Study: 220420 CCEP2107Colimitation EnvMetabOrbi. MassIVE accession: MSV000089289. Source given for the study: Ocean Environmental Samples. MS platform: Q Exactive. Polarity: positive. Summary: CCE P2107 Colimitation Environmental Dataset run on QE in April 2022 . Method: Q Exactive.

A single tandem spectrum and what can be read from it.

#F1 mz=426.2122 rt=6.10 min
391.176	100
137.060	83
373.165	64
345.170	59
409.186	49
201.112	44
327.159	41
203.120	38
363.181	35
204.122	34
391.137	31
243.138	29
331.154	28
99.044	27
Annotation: C21H32NO8+; most likely C21H28O8 as [M+NH4]+. No structure assigned. Estimated probability 0.97.
Annotated peaks: 99.044 = C5H7O2+ | 137.060 = C8H9O2+ | 201.112 = C10H17O4+ | 243.138 = C16H19O2+ | 327.159 = C20H23O4+ (CH9NO4 lost) | 331.154 = C19H23O5+ (C2H9NO3 lost) | 345.170 = C20H25O5+ (CH7NO3 lost) | 363.181 = C20H27O6+ (CH5NO2 lost) | 373.165 = C21H25O6+ (2 H2O + NH3 lost) | 391.176 = C21H27O7+ (H2O + NH3 lost) | 409.186 = C21H29O8+ (NH3 lost)
